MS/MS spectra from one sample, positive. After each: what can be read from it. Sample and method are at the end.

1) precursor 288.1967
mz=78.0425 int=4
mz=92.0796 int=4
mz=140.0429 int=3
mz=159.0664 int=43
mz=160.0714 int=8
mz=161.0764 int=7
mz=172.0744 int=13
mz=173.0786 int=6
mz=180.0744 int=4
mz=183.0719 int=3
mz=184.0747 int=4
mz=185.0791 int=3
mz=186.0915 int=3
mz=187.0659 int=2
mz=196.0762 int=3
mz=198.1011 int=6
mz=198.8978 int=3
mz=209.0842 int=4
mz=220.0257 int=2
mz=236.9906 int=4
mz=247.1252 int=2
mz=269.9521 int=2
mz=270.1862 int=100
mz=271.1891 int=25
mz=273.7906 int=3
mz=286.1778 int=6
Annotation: Ion formula C18H26NO2+; adduct and structure open. Elutes at 3.7 min.
Peak assignments: 270.1862 C18H24NO+ (loss of H2O); 172.0744 C11H10NO+ (loss of C7H16O)

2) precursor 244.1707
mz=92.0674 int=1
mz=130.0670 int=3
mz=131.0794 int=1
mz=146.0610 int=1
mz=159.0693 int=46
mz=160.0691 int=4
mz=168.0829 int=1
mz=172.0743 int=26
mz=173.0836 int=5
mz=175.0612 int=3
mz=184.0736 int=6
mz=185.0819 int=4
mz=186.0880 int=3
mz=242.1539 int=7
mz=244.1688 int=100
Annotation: HHQ, CCCCCCCc1cc(=O)c2ccccc2[nH]1; C16H21NO, [M+H]+. No standard was run. Elutes at 3.8 min.
Chance of each structure for C16H21NO [M+H]+: HHQ, CCCCCCCc1cc(=O)c2ccccc2[nH]1 0.96; other 0.04
Peak assignments: 244.1688 precursor; 172.0743 C11H10NO+ (piece *CCc1cc(=O)c2ccccc2[nH]1); 130.0670 C9H8N+ (loss of C7H14O)

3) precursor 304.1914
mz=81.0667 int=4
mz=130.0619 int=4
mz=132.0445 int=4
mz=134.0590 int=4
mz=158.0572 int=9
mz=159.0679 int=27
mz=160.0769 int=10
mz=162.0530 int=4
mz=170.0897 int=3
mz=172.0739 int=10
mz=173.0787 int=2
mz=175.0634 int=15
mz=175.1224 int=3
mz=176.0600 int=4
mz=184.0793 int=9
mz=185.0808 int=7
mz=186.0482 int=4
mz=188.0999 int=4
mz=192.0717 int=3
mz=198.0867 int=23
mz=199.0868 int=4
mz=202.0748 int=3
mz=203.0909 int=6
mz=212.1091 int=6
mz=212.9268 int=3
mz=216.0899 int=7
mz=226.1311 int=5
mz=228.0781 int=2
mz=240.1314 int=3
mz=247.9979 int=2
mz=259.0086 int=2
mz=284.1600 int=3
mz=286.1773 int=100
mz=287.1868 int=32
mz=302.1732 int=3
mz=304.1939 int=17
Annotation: Ion formula C18H26NO3+; adduct and structure open. Class: Quinolines and derivatives. Elutes at 3.9 min.
Peak assignments: 304.1939 precursor; 286.1773 C18H24NO2+ (loss of H2O); 172.0739 C11H10NO+ (loss of C7H16O2); 160.0769 C10H10NO+ (loss of C8H16O2); 134.0590 C8H8NO+ (loss of C10H18O2)

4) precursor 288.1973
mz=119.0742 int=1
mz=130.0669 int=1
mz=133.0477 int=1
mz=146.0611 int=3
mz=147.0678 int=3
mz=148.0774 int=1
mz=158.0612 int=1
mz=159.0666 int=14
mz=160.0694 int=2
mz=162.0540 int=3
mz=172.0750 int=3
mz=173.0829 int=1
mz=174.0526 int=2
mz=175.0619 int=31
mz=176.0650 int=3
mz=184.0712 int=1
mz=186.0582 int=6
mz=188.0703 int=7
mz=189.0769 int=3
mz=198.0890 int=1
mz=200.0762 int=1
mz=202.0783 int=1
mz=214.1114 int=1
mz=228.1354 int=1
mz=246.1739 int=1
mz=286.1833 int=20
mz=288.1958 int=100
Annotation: Ion formula C18H26NO2+; adduct and structure open. Elutes at 4.6 min.
Peak assignments: 288.1958 precursor; 188.0703 C11H10NO2+ (loss of C7H16); 172.0750 C11H10NO+ (loss of C7H16O); 162.0540 C9H8NO2+ (loss of C9H18); 146.0611 C9H8NO+ (loss of C9H18O)

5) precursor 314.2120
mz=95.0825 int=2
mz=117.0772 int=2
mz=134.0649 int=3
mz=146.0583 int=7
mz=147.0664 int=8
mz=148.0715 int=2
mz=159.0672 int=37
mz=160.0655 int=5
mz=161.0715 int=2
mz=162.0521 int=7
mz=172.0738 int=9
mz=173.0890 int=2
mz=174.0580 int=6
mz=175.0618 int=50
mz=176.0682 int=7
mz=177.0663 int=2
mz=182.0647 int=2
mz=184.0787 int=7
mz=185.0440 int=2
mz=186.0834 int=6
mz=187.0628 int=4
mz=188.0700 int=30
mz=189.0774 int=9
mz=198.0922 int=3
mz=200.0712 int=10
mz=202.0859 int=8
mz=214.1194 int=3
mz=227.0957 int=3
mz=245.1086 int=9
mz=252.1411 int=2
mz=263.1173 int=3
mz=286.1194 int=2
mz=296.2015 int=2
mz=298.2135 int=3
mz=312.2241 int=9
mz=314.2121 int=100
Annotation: C20H28NO2+; most likely C20H27NO2 as [M+H]+. No structure assigned. Elutes at 5.0 min.
Chance of each structure for C20H27NO2 [M+H]+: 1-hydroxy-2-[(Z)-undec-4-enyl]quinolin-4-one, CCCCCCC=CCCCc1cc(=O)c2ccccc2n1O 0.30; other 0.70
Peak assignments: 314.2121 precursor; 296.2015 C20H26NO+ (loss of H2O); 202.0859 C12H12NO2+ (loss of C8H16); 200.0712 C12H10NO2+ (loss of C8H18); 198.0922 C13H12NO+ (loss of C7H16O); 188.0700 C11H10NO2+ (loss of C9H18); 172.0738 C11H10NO+ (loss of C9H18O); 146.0583 C9H8NO+ (loss of C11H20O)

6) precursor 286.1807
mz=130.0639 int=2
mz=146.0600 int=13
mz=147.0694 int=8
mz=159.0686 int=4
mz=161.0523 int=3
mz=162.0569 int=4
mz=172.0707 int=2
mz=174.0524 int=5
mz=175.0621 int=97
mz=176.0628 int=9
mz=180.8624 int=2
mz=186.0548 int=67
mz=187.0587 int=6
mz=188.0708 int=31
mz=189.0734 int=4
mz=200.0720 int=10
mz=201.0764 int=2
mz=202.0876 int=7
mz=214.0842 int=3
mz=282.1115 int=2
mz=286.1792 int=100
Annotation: C18H24NO2+; most likely C18H23NO2 as [M+H]+. No structure assigned. Elutes at 5.1 min.
Chance of each structure for C18H23NO2 [M+H]+: 1-hydroxy-2-(non-1-en-1-yl)quinolin-4-one, CCCCCCCC=Cc1cc(=O)c2ccccc2n1O 0.30; CCCCCCCC=Cc1[nH]c2ccccc2c(=O)c1O (in silico) 0.12; other 0.58
Peak assignments: 286.1792 precursor; 202.0876 C12H12NO2+ (loss of C6H12); 200.0720 C12H10NO2+ (loss of C6H14); 188.0708 C11H10NO2+ (loss of C7H14); 186.0548 C11H8NO2+ (loss of C7H16); 146.0600 C9H8NO+ (loss of C9H16O)

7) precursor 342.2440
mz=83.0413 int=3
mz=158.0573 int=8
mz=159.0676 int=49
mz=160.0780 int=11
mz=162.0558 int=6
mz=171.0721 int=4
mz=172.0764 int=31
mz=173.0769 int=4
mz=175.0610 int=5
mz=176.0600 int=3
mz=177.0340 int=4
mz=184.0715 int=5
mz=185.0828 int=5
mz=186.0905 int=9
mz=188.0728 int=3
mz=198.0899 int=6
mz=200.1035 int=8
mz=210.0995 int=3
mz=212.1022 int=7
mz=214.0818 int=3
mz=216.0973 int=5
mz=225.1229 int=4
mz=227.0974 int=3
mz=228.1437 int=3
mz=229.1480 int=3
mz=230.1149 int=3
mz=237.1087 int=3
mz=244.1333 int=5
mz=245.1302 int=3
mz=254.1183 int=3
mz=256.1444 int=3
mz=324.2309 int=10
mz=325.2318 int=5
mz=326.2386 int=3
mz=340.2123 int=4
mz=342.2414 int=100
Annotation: C22H32NO2+; most likely C22H31NO2 as [M+H]+. No structure assigned. Elutes at 5.1 min.
Peak assignments: 342.2414 precursor; 324.2309 C22H30NO+ (loss of H2O); 244.1333 C15H18NO2+ (loss of C7H14); 230.1149 C14H16NO2+ (loss of C8H16); 198.0899 C13H12NO+ (loss of C9H20O); 186.0905 C12H12NO+ (loss of C10H20O); 172.0764 C11H10NO+ (loss of C11H22O); 162.0558 C9H8NO2+ (loss of C13H24)

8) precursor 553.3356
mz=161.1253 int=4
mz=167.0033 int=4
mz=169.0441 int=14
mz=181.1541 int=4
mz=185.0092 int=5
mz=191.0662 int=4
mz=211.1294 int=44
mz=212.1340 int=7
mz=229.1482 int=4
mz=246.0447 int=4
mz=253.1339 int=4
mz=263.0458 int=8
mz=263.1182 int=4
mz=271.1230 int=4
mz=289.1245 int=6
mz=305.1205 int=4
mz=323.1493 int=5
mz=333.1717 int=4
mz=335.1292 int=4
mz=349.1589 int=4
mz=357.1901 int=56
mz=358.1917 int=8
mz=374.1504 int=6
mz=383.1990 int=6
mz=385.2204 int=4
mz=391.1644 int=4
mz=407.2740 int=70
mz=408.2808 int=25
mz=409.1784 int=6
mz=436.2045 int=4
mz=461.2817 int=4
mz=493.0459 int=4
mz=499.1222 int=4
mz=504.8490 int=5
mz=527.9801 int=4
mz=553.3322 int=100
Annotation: C28H50NaO9+; most likely C28H50O9 as [M+Na]+. No structure assigned. Elutes at 5.6 min.
Chance of each structure for C28H50O9 [M+Na]+: CCCCCCC=CCC(CC(=O)OC(CCCCCCC)CC(=O)O)OC1OC(C)C(O)C(O)C1O 0.12; CCCCCCCC=CC(CC(=O)O)OC(=O)CC(CCCCCCC)OC1OC(C)C(O)C(O)C1O (in silico) 0.11; other 0.77
Peak assignments: 553.3322 precursor; 461.2817 C25H42NaO6+ (loss of C3H8O3); 409.1784 C19H30NaO8+ (loss of C9H20O); 407.2740 C22H40NaO5+ (loss of C6H10O4); 349.1589 C17H26NaO6+; 335.1292 C12H24NaO9+; 323.1493 C15H24NaO6+; 211.1294 C10H20NaO3+; 191.0662 C9H12NaO3+; 185.0092 C7H5O6+; 181.1541 C10H22NaO+

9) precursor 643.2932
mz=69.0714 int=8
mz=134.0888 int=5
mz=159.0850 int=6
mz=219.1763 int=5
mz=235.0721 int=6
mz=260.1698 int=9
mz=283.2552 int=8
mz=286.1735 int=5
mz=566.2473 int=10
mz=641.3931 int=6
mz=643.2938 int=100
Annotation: C33H50NaO7P2+; most likely C33H50O7P2 as [M+Na]+. No structure assigned. This ion alone may not settle the call. Elutes at 7.1 min.
Peak assignments: 643.2938 precursor; 219.1763 C15H23O+; 69.0714 C5H9+

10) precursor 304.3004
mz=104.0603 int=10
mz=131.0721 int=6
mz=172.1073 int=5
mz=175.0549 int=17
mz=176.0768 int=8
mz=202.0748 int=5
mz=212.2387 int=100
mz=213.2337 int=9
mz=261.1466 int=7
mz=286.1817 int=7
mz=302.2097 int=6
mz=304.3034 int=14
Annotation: Ion formula C21H38N+; adduct and structure open. Elutes at 7.9 min.
Peak assignments: 304.3034 precursor; 212.2387 C14H30N+ (loss of C7H8)

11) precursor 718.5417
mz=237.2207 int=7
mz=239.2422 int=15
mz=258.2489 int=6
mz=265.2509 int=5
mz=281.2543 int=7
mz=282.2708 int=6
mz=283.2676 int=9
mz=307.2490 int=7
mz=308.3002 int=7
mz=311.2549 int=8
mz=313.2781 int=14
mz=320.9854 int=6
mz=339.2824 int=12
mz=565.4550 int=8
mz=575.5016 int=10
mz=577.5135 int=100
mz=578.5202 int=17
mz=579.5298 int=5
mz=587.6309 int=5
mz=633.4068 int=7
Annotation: Ion formula C39H77NO8P+; adduct and structure open. Elutes at 8.6 min.
Peak assignments: 311.2549 C19H35O3+; 307.2490 C16H35O5+; 265.2509 C18H33O+; 237.2207 C16H29O+

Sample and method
Species: Pseudomonas aeruginosa
Mass spectrometer: microTOF LC
Genotype: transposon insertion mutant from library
Extract: ethyl acetate/methanol
Strain: PA14
Dataset: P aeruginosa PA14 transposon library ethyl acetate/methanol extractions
Keywords: proteomics
